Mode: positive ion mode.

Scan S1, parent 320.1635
171.113 / 790 [C8H15N2O2+]
159.113 / 856 [C7H15N2O2+]
150.058 / 3223 [C5H12NO2S+]
143.118 / 6636 [C7H15N2O+]
104.053 / 2815 [C4H10NS+]
86.096 / 10000 [C5H12N+]
59.944 / 544
53.937 / 624
Interpretation: Ion C13H26N3O4S+, likely [M+H]+ of C13H25N3O4S; structure open. (p = 0.95). RT 2.1 min.
Structure candidates for C13H25N3O4S [M+H]+, most likely first: Gly-Ile-Met, CCC(C)C(NC(=O)CN)C(=O)NC(CCSC)C(=O)O (17%); none of these (83%)

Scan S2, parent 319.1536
255.101 / 418 [C16H15O3+]
216.100 / 338
191.107 / 1272 [C12H15O2+]
173.096 / 3481 [C12H13O+]
169.010 / 320
149.060 / 10000 [C9H9O2+]
147.081 / 1321 [C10H11O+]
145.065 / 595 [C10H9O+]
137.060 / 385
123.044 / 427 [C7H7O2+]
120.081 / 383
Interpretation: Ion formula probably C18H23O5+. (p = 0.70). RT 2.6 min.

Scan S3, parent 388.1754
388.177 / 10000 [C21H26NO6+ (precursor)]
287.713 / 735
268.119 / 1467 [C13H18NO5+]
250.107 / 3987 [C13H16NO4+]
236.092 / 861 [C12H14NO4+]
224.128 / 3713 [C12H18NO3+]
204.072 / 813
129.871 / 637
121.065 / 4092 [C8H9O+]
104.937 / 643
89.937 / 641
86.097 / 2527 [C5H12N+]
70.065 / 659 [C4H8N+]
56.013 / 509 [C2H2NO+]
Interpretation: Composition C21H26NO6+; not identified further. (p = 0.90). RT 3.0 min.

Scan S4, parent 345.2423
345.242 / 3279 [C22H33O3+ (precursor)]
327.232 / 10000 [C22H31O2+]
299.236 / 1749 [C21H31O+]
271.204 / 1696
253.195 / 5742 [C19H25+]
173.133 / 1700 [C13H17+]
161.133 / 2134 [C12H17+]
159.117 / 3840 [C12H15+]
147.117 / 1816 [C11H15+]
145.101 / 1379 [C11H13+]
133.102 / 1399 [C10H13+]
121.101 / 1837 [C9H13+]
95.086 / 1266 [C7H11+]
81.070 / 1372 [C6H9+]
Interpretation: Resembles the [M+H]+ spectrum of androstanedione (CC12CCC3C(CCC4CC(=O)CCC43C)C1CCC2=O, m/z 289.2162); the precursor differs by +C3H4O. (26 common, 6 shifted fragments) Likely C22H32O3, observed as [M+H]+. The scaffold is a hypothesis. RT 4.0 min.

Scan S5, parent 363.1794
363.179 / 5884 [C20H27O6+ (precursor)]
346.174 / 681
345.208 / 862
345.170 / 10000 [C20H25O5+]
321.203 / 687
309.153 / 501
299.166 / 588 [C19H23O3+]
251.180 / 602 [C19H23+]
217.086 / 2649 [C13H13O3+]
131.086 / 572 [C10H11+]
119.085 / 623 [C9H11+]
93.070 / 660 [C7H9+]
81.070 / 499 [C6H9+]
69.070 / 508 [C5H9+]
Interpretation: Ion formula probably C20H27O6+. (p = 0.81). RT 4.3 min.

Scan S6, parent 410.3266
357.280 / 10000 [C24H37O2+]
175.148 / 1495 [C13H19+]
173.097 / 3171 [C12H13O+]
161.133 / 3359 [C12H17+]
159.117 / 3440 [C12H15+]
147.117 / 3762 [C11H15+]
135.117 / 3730 [C10H15+]
121.101 / 1406 [C9H13+]
119.086 / 3064 [C9H11+]
109.102 / 1405 [C8H13+]
107.085 / 2512 [C8H11+]
95.086 / 2837 [C7H11+]
93.070 / 1620 [C7H9+]
81.070 / 3730 [C6H9+]
Interpretation: Composition C24H44NO4+; not identified further. Likely class: Steroids and steroid derivatives. (p = 1.00). RT 5.1 min.

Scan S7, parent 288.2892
288.290 / 10000 [C17H38NO2+ (precursor)]
191.107 / 616
161.132 / 176
151.075 / 454
149.096 / 160
147.117 / 197
121.101 / 164 [C9H13+]
106.086 / 2837
95.085 / 223 [C7H11+]
90.977 / 590
88.076 / 1376
71.086 / 463 [C5H11+]
70.066 / 438
57.070 / 684 [C4H9+]
Interpretation: Composition C17H38NO2+; not identified further. (p = 1.00). RT 5.2 min.

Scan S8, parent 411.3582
394.351 / 314
393.348 / 4280 [C24H45N2O2+]
362.692 / 243
285.221 / 234
268.016 / 228
215.144 / 309
183.122 / 240
173.096 / 511 [C12H13O+]
169.162 / 207
115.131 / 283
86.097 / 493 [C5H12N+]
80.948 / 438
70.066 / 10000 [C4H8N+]
Interpretation: Ion formula probably C24H47N2O3+. (p = 0.61). RT 7.2 min.

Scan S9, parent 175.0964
175.098 / 1357 [C8H15O4+ (precursor)]
157.086 / 2522 [C8H13O3+]
151.939 / 814
135.044 / 472
132.081 / 605
129.091 / 5015 [C7H13O2+]
129.055 / 3645 [C6H9O3+]
119.086 / 710
111.044 / 10000 [C6H7O2+]
106.055 / 402
101.060 / 6431 [C5H9O2+]
88.022 / 591
83.049 / 3245 [C5H7O+]
55.055 / 1877 [C4H7+]
Interpretation: Ion C8H15O4+, likely [M+H]+ of C8H14O4; structure open. (p = 0.99). RT 7.6 min.
Structure candidates for C8H14O4 [M+H]+, most likely first: 6-ethoxy-6-oxohexanoic acid, CCOC(=O)CCCCC(=O)O (44%); Suberic acid, O=C(O)CCCCCCC(=O)O (5%); none of these (51%)

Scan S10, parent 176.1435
176.143 / 10000 [C12H18N+ (precursor)]
149.096 / 580
135.044 / 523
95.085 / 411 [C7H11+]
91.054 / 402 [C7H7+]
81.070 / 602 [C6H9+]
Interpretation: Composition C12H18N+; not identified further. (p = 1.00). RT 8.3 min.

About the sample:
Organism or sample type: Rattus norvegicus
MS platform: Q Exactive
Preparation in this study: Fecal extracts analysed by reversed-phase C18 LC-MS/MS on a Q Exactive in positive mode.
Material: feces
Setting: chronic disruption of rhythms
Treatment: prebiotic diet
Data set: ONR Primary - Rat - fecal
MassIVE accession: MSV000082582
